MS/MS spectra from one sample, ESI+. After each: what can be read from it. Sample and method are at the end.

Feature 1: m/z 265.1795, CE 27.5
{67.055: 100 [C5H7+] | 79.055: 45 [C6H7+] | 81.034: 63 [C5H5O+] | 81.070: 96 [C6H9+] | 91.055: 45 [C7H7+] | 93.070: 34 [C7H9+] | 95.050: 98 [C6H7O+] | 95.086: 56 [C7H11+] | 105.070: 36 [C8H9+] | 109.101: 37 [C8H13+] | 119.086: 28 [C9H11+] | 121.065: 25 [C8H9O+] | 131.085: 43 [C10H11+] | 233.153: 45 [C15H21O2+ (CH4O lost)]}
The ion is C16H25O3+. (p = 1.00).

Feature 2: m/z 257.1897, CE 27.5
{67.055: 15 [C5H7+] | 91.055: 18 [C7H7+] | 105.070: 17 [C8H9+] | 117.070: 36 [C9H9+] | 129.070: 28 [C10H9+] | 131.085: 34 [C10H11+] | 143.085: 28 [C11H11+] | 145.101: 55 [C11H13+] | 157.101: 23 [C12H13+] | 159.117: 33 [C12H15+ (C6H10O lost)] | 173.132: 14 [C13H17+ (C5H8O lost)] | 185.132: 79 [C14H17+ (C4H8O lost)] | 239.179: 25 [C18H23+ (H2O lost)] | 257.190: 100 [C18H25O+ precursor]}
The ion is C18H25O+. (p = 1.00).

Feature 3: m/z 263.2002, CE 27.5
{55.055: 32 [C4H7+] | 67.055: 87 [C5H7+] | 69.071: 31 [C5H9+] | 79.055: 70 [C6H7+] | 81.070: 81 [C6H9+] | 91.055: 48 [C7H7+] | 93.070: 94 [C7H9+] | 95.086: 77 [C7H11+] | 105.070: 31 [C8H9+] | 107.086: 60 [C8H11+] | 109.101: 40 [C8H13+] | 121.101: 58 [C9H13+] | 135.117: 35 [C10H15+] | 263.201: 100 [C17H27O2+ precursor]}
The ion is C17H27O2+. Class: Fatty Acyls. (p = 1.00).

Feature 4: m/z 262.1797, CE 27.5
{87.045: 30 [C4H7O2+] | 118.065: 14 [C8H8N+] | 132.080: 2 | 146.096: 4 [C10H12N+] | 176.143: 73 [C12H18N+ (C4H6O2 lost)] | 262.180: 100 [C16H24NO2+ precursor]}
The ion is C16H24NO2+. (p = 0.99).

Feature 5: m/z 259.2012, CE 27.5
{58.066: 3 | 71.086: 12 [C5H11+] | 84.081: 4 [C5H10N+] | 98.060: 3 | 99.081: 19 [C6H11O+] | 126.091: 16 [C7H12NO+] | 143.118: 5 [C7H15N2O+] | 156.138: 100 [C9H18NO+] | 241.190: 4 | 259.201: 41 [C13H27N2O3+ precursor]}
Tentative composition C13H27N2O3+. (p = 0.59).
Candidates for C13H26N2O3 [M+H]+, with the chance of each: 2-[3-(hexanoylamino)propyl-dimethylazaniumyl]acetate, CCCCCC(=O)NCCC[N+](C)(C)CC(=O)[O-] (51%) | other (49%)

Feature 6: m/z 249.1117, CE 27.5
{91.055: 11 [C7H7+] | 121.028: 9 [C7H5O2+] | 128.062: 10 [C10H8+•] | 129.070: 22 [C10H9+] | 131.085: 20 [C10H11+] | 141.070: 11 [C11H9+] | 144.057: 11 [C10H8O+•] | 157.065: 11 [C11H9O+ (C3H8O3 lost)] | 159.080: 29 [C11H11O+ (C3H6O3 lost)] | 170.072: 9 [C12H10O+•] | 187.075: 20 [C12H11O2+ (C2H6O2 lost)] | 189.091: 9 [C12H13O2+ (C2H4O2 lost)] | 204.078: 14 [C12H12O3+•] | 249.112: 100 [C14H17O4+ precursor]}
The ion is C14H17O4+. (p = 1.00).

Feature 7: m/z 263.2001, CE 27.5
{55.055: 18 [C4H7+] | 67.055: 27 [C5H7+] | 69.071: 15 [C5H9+] | 79.055: 77 [C6H7+] | 81.070: 38 [C6H9+] | 91.055: 27 [C7H7+] | 93.070: 100 [C7H9+] | 95.086: 34 [C7H11+] | 105.070: 21 [C8H9+] | 107.086: 68 [C8H11+] | 119.086: 18 [C9H11+] | 121.101: 57 [C9H13+] | 135.117: 41 [C10H15+] | 263.200: 60 [C17H27O2+ precursor]}
The ion is C17H27O2+. (p = 1.00).

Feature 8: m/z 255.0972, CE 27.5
{57.034: 3 [C3H5O+] | 80.050: 3 [C5H6N+] | 106.029: 7 [C6H4NO+] | 123.055: 100 [C6H7N2O+]}
Nicotinamide riboside, C11H15N2O5, [M]+, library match (level 2). SMILES NC(=O)c1ccc[n+](C2OC(CO)C(O)C2O)c1.

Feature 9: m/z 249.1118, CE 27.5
{91.055: 9 [C7H7+] | 128.062: 8 [C10H8+•] | 129.070: 21 [C10H9+] | 131.085: 17 [C10H11+] | 141.070: 9 [C11H9+] | 144.057: 9 [C10H8O+•] | 157.065: 10 [C11H9O+ (C3H8O3 lost)] | 159.080: 29 [C11H11O+ (C3H6O3 lost)] | 161.096: 7 [C11H13O+ (C3H4O3 lost)] | 170.072: 8 [C12H10O+•] | 187.075: 18 [C12H11O2+ (C2H6O2 lost)] | 189.091: 9 [C12H13O2+ (C2H4O2 lost)] | 204.078: 13 [C12H12O3+•] | 249.112: 100 [C14H17O4+ precursor]}
The ion is C14H17O4+. (p = 1.00).

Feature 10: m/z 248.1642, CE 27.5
{69.954: 1 | 118.065: 6 [C8H8N+] | 132.081: 3 [C9H10N+] | 144.080: 1 [C10H10N+] | 146.096: 2 [C10H12N+] | 174.127: 1 [C12H16N+ (C3H6O2 lost)] | 176.143: 14 [C12H18N+ (C3H4O2 lost)] | 190.086: 14 [C11H12NO2+ (C4H10 lost)] | 202.159: 3 [C14H20N+ (CH2O2 lost)] | 203.166: 1 | 204.102: 7 [C12H14NO2+ (C3H8 lost)] | 205.110: 2 [C12H15NO2+•] | 218.117: 5 [C13H16NO2+ (C2H6 lost)] | 248.164: 100 [C15H22NO2+ precursor]}
Ion C15H22NO2+, likely [M+H]+ of C15H21NO2; structure open. (p = 0.94).

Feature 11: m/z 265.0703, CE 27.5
{68.998: 5 [C3HO2+] | 71.013: 4 | 81.034: 4 | 85.029: 7 [C4H5O2+] | 109.029: 4 | 113.023: 6 [C5H5O3+] | 137.023: 100 [C7H5O3+] | 163.039: 7 [C9H7O3+] | 205.049: 33 [C11H9O4+ (C2H4O2 lost)] | 265.070: 48 [C13H13O6+ precursor]}
Ion C13H13O6+, likely [M+H]+ of C13H12O6; structure open. (p = 0.84).

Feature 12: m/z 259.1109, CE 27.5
{56.050: 14 [C3H6N+] | 79.055: 54 [C6H7+] | 81.070: 36 [C6H9+] | 85.011: 100 [C4H5S+] | 86.006: 27 [C3H4NS+] | 98.097: 31 [C6H12N+] | 110.097: 14 [C7H12N+] | 113.042: 90 [C6H9S+] | 116.017: 21 [C4H6NOS+] | 130.050: 43 [C5H8NO3+] | 156.084: 73 [C8H14NS+] | 156.102: 40 [C8H14NO2+] | 242.084: 16 [C11H16NO3S+ (NH3 lost)] | 259.111: 57 [C11H19N2O3S+ precursor]}
Ion C11H19N2O3S+, likely [M+H]+ of C11H18N2O3S; structure open. (p = 0.77).

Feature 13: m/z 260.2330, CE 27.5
{56.966: 9 | 58.066: 8 [C3H8N+] | 69.071: 22 [C5H9+] | 72.081: 89 [C4H10N+] | 84.081: 37 [C5H10N+] | 86.097: 9 [C5H12N+] | 98.976: 10 | 112.112: 19 [C7H14N+] | 115.076: 11 [C6H11O2+] | 172.133: 79 [C9H18NO2+ (C4H12N2 lost)] | 186.149: 14 [C10H20NO2+ (C3H10N2 lost)] | 189.160: 9 [C9H21N2O2+ (C4H9N lost)] | 243.206: 41 [C13H27N2O2+ (NH3 lost)] | 260.233: 100 [C13H30N3O2+ precursor]}
Ion C13H30N3O2+, likely [M+H]+ of C13H29N3O2; structure open. (p = 0.97).

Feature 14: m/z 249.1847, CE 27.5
{67.055: 33 [C5H7+] | 79.055: 96 [C6H7+] | 81.071: 36 [C6H9+] | 91.055: 42 [C7H7+] | 93.070: 100 [C7H9+] | 95.086: 30 [C7H11+] | 105.070: 29 [C8H9+] | 107.086: 73 [C8H11+] | 119.086: 36 [C9H11+] | 121.101: 87 [C9H13+] | 133.101: 47 [C10H13+] | 199.148: 27 [C15H19+ (CH6O2 lost)] | 217.159: 26 [C15H21O+ (CH4O lost)] | 249.185: 59 [C16H25O2+ precursor]}
The ion is C16H25O2+. (p = 1.00).

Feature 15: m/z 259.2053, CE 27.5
{67.055: 22 [C5H7+] | 79.055: 18 [C6H7+] | 81.070: 20 [C6H9+] | 91.055: 39 [C7H7+] | 93.070: 18 [C7H9+] | 105.070: 59 [C8H9+] | 119.086: 34 [C9H11+] | 131.085: 19 [C10H11+] | 133.101: 30 [C10H13+] | 145.101: 21 [C11H13+] | 147.117: 27 [C11H15+] | 161.132: 23 [C12H17+ (C6H10O lost)] | 241.195: 27 [C18H25+ (H2O lost)] | 259.206: 100 [C18H27O+ precursor]}
The ion is C18H27O+. (p = 1.00).

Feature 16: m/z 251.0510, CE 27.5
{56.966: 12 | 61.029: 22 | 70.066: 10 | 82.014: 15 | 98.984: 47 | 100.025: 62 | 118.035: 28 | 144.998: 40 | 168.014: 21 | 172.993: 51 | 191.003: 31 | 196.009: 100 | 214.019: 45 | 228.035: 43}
No annotation.

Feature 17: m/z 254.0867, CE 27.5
{61.029: 9 [C2H5O2+] | 70.881: 9 | 70.964: 3 | 71.013: 11 [C3H3O2+] | 75.045: 23 [C3H7O2+] | 75.048: 4 | 87.045: 5 [C4H7O2+] | 89.023: 5 [C3H5O3+] | 98.984: 12 | 103.039: 30 [C4H7O3+] | 131.034: 7 [C5H7O4+] | 159.029: 64 [C6H7O5+ (C2H9NO3 lost)] | 187.024: 5 [C7H7O6+ (CH9NO2 lost)] | 219.050: 100 [C8H11O7+ (H2O + NH3 lost)]}
Ion C8H16NO8+, likely [M+NH4]+ of C8H12O8; structure open. (p = 0.98).
Candidates for C8H12O8 [M+NH4]+, with the chance of each: COC(=O)C(O)C(O)(C(=O)OC)C(=O)OC (in silico) (13%) | COC(=O)C(O)C(O)(CC(=O)O)C(=O)OC (9%) | other (78%)

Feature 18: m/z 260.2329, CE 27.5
{69.071: 22 [C5H9+] | 72.081: 100 [C4H10N+] | 84.081: 18 [C5H10N+] | 86.097: 9 [C5H12N+] | 97.065: 8 [C6H9O+] | 112.112: 8 [C7H14N+] | 115.075: 13 [C6H11O2+] | 119.019: 13 | 133.034: 8 | 172.133: 99 [C9H18NO2+ (C4H12N2 lost)] | 189.024: 6 | 189.160: 12 [C9H21N2O2+ (C4H9N lost)] | 243.207: 38 [C13H27N2O2+ (NH3 lost)] | 260.233: 66 [C13H30N3O2+ precursor]}
Ion C13H30N3O2+, likely [M+H]+ of C13H29N3O2; structure open. (p = 0.98).

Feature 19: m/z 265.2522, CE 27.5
{55.055: 63 [C4H7+] | 67.055: 59 [C5H7+] | 69.071: 81 [C5H9+] | 79.055: 35 [C6H7+] | 81.070: 70 [C6H9+] | 83.086: 58 [C6H11+] | 93.070: 35 [C7H9+] | 95.086: 73 [C7H11+] | 97.102: 40 [C7H13+] | 109.101: 32 [C8H13+] | 121.101: 55 [C9H13+] | 135.117: 45 [C10H15+] | 247.242: 42 [C18H31+ (H2O lost)] | 265.252: 100 [C18H33O+ precursor]}
Ion C18H33O+, likely [M+H-H2O]+ of C18H34O2; structure open. Class: Fatty Acyls. (p = 0.93).

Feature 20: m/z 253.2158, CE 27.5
{55.055: 64 [C4H7+] | 67.055: 66 [C5H7+] | 69.071: 85 [C5H9+] | 81.070: 100 [C6H9+] | 83.086: 53 [C6H11+] | 93.070: 36 [C7H9+] | 95.086: 75 [C7H11+] | 97.102: 42 [C7H13+] | 98.984: 97 | 109.101: 38 [C8H13+] | 121.101: 40 [C9H13+] | 133.101: 31 [C10H13+] | 135.117: 35 [C10H15+] | 217.195: 34 [C16H25+ (2 H2O lost)]}
The ion is C16H29O2+. (p = 1.00).

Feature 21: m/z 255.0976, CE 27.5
{56.966: 7 | 57.034: 4 [C3H5O+] | 106.029: 6 [C6H4NO+] | 123.055: 100 [C6H7N2O+] | 144.998: 4}
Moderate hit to Nicotinamide riboside, C(N)(=O)c1ccc[n+](C2OC(CO)C(O)C2O)c1; C11H15N2O5 as [M]+. The formula is firmer than the structure. Compound class: Organic oxygen compounds / Organooxygen compounds.

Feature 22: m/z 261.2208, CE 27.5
{67.055: 51 [C5H7+] | 79.055: 77 [C6H7+] | 81.070: 50 [C6H9+] | 91.055: 39 [C7H7+] | 93.070: 100 [C7H9+] | 95.086: 40 [C7H11+] | 105.070: 25 [C8H9+] | 107.086: 57 [C8H11+] | 121.101: 41 [C9H13+] | 131.086: 22 [C10H11+] | 135.117: 30 [C10H15+] | 149.132: 22 [C11H17+] | 243.210: 32 [C18H27+ (H2O lost)] | 261.221: 95 [C18H29O+ precursor]}
The ion is C18H29O+. (p = 1.00).

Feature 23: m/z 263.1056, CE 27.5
{57.034: 13 [C3H5O+] | 76.022: 28 [C2H6NS+] | 84.045: 5 [C4H6NO+] | 84.081: 6 [C5H10N+] | 85.065: 20 [C5H9O+] | 99.027: 5 [C5H7S+] | 116.017: 9 [C4H6NOS+] | 117.037: 100 [C5H9OS+] | 130.050: 8 [C5H8NO3+] | 142.068: 6 [C7H12NS+] | 161.029: 5 | 162.022: 21 [C5H8NO3S+] | 179.048: 12 [C5H11N2O3S+ (C5H8O lost)] | 245.095: 37 [C10H17N2O3S+ (H2O lost)]}
Ion C10H19N2O4S+, likely [M+H]+ of C10H18N2O4S; structure open. (p = 0.95).

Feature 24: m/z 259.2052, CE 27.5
{69.071: 41 [C5H9+] | 71.050: 31 [C4H7O+] | 85.065: 30 [C5H9O+] | 105.070: 34 [C8H9+] | 119.086: 68 [C9H11+] | 123.117: 29 [C9H15+] | 133.101: 44 [C10H13+] | 145.101: 41 [C11H13+] | 147.117: 27 [C11H15+] | 159.117: 35 [C12H15+] | 161.132: 43 [C12H17+ (C6H10O lost)] | 175.148: 98 [C13H19+ (C5H8O lost)] | 201.163: 32 [C15H21+ (C3H6O lost)] | 259.206: 100 [C18H27O+ precursor]}
The ion is C18H27O+. Class: Prenol lipids. (p = 1.00).

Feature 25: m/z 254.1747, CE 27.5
{55.019: 18 [C3H3O+] | 72.081: 54 [C4H10N+] | 79.055: 9 [C6H7+] | 81.071: 9 [C6H9+] | 93.070: 10 [C7H9+] | 97.065: 30 [C6H9O+] | 98.985: 33 | 109.065: 100 [C7H9O+] | 111.081: 10 [C7H11O+] | 114.092: 14 [C6H12NO+] | 123.080: 14 [C8H11O+] | 135.080: 11 [C9H11O+] | 139.075: 9 [C8H11O2+] | 177.127: 44 [C12H17O+ (C2H7NO2 lost)]}
The ion is C14H24NO3+. (p = 0.97).

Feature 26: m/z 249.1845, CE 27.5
{67.055: 29 [C5H7+] | 79.055: 56 [C6H7+] | 81.070: 15 [C6H9+] | 91.055: 44 [C7H7+] | 93.070: 100 [C7H9+] | 95.050: 13 [C6H7O+] | 95.086: 11 [C7H11+] | 105.070: 9 [C8H9+] | 107.086: 26 [C8H11+] | 119.086: 14 [C9H11+] | 121.101: 42 [C9H13+] | 133.101: 15 [C10H13+] | 199.148: 12 [C15H19+ (CH6O2 lost)] | 249.185: 18 [C16H25O2+ precursor]}
The ion is C16H25O2+. (p = 1.00).

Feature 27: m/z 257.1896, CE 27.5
{67.055: 26 [C5H7+] | 91.055: 26 [C7H7+] | 117.070: 56 [C9H9+] | 129.070: 24 [C10H9+] | 131.085: 76 [C10H11+] | 143.085: 29 [C11H11+] | 145.101: 100 [C11H13+] | 157.101: 36 [C12H13+] | 159.117: 45 [C12H15+ (C6H10O lost)] | 169.101: 25 [C13H13+ (C5H12O lost)] | 171.117: 32 [C13H15+ (C5H10O lost)] | 183.117: 22 [C14H15+ (C4H10O lost)] | 239.179: 35 [C18H23+ (H2O lost)] | 257.190: 97 [C18H25O+ precursor]}
The ion is C18H25O+. (p = 1.00).

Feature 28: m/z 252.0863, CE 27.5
{79.055: 12 [C6H7+] | 87.008: 3 | 98.984: 24 | 103.055: 11 [C8H7+] | 104.034: 21 [C3H6NO3+] | 106.065: 14 [C7H8N+] | 107.049: 40 [C7H7O+] | 118.065: 9 [C8H8N+] | 120.081: 100 [C8H10N+] | 131.049: 9 [C9H7O+] | 146.060: 18 [C9H8NO+] | 188.070: 17 [C11H10NO2+ (CH2O2 + H2O lost)] | 192.065: 11 [C10H10NO3+ (C2H4O2 lost)] | 206.081: 56 [C11H12NO3+ (CH2O2 lost)]}
Ion C12H14NO5+, likely [M+H]+ of C12H13NO5; structure open. (p = 0.98).
Candidates for C12H13NO5 [M+H]+, with the chance of each: n-carboxyacetyl-d-phenylalanine, O=C(O)CC(=O)NC(Cc1ccccc1)C(=O)O (34%) | other (66%)

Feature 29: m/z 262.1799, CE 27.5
{87.045: 31 [C4H7O2+] | 118.065: 13 [C8H8N+] | 132.081: 4 [C9H10N+] | 146.096: 4 [C10H12N+] | 176.143: 74 [C12H18N+ (C4H6O2 lost)] | 262.180: 100 [C16H24NO2+ precursor]}
The ion is C16H24NO2+. (p = 0.99).

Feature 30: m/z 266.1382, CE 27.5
{94.066: 8 [C6H8N+] | 122.060: 10 [C7H8NO+] | 123.068: 13 [C7H9NO+•] | 138.055: 35 [C7H8NO2+] | 150.055: 30 [C8H8NO2+] | 151.063: 18 [C8H9NO2+•] | 168.065: 100 [C8H10NO3+ (C6H10O lost)] | 169.073: 5 | 220.133: 5 [C13H18NO2+ (CH2O2 lost)] | 248.128: 8 [C14H18NO3+ (H2O lost)] | 266.138: 42 [C14H20NO4+ precursor]}
The ion is C14H20NO4+. Class: Pyridines and derivatives. (p = 1.00).

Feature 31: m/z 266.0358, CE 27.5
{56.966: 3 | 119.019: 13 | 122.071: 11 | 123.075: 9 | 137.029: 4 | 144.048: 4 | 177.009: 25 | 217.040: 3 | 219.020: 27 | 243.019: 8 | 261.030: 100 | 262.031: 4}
Unknown.

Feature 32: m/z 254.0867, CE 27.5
{61.029: 6 [C2H5O2+] | 70.880: 5 | 71.013: 7 [C3H3O2+] | 75.045: 11 [C3H7O2+] | 98.984: 5 | 103.039: 19 [C4H7O3+] | 131.034: 4 [C5H7O4+] | 159.029: 53 [C6H7O5+ (C2H9NO3 lost)] | 219.050: 100 [C8H11O7+ (H2O + NH3 lost)]}
Ion C8H16NO8+, likely [M+NH4]+ of C8H12O8; structure open. (p = 0.99).
Candidates for C8H12O8 [M+NH4]+, with the chance of each: COC(=O)C(O)C(O)(C(=O)OC)C(=O)OC (in silico) (13%) | COC(=O)C(O)C(O)(CC(=O)O)C(=O)OC (9%) | other (78%)

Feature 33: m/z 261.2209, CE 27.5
{67.055: 49 [C5H7+] | 79.055: 60 [C6H7+] | 81.070: 51 [C6H9+] | 91.055: 38 [C7H7+] | 93.070: 74 [C7H9+] | 95.086: 41 [C7H11+] | 105.070: 28 [C8H9+] | 107.086: 49 [C8H11+] | 121.101: 40 [C9H13+] | 131.085: 37 [C10H11+] | 135.117: 28 [C10H15+] | 145.101: 28 [C11H13+] | 243.210: 64 [C18H27+ (H2O lost)] | 261.221: 100 [C18H29O+ precursor]}
The ion is C18H29O+. (p = 1.00).

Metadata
Study organism: Bombax ceiba
Instrument: Q Exactive
Dataset: Reference metabolome of Bombax ceiba, several tissues, redundant spectra removed
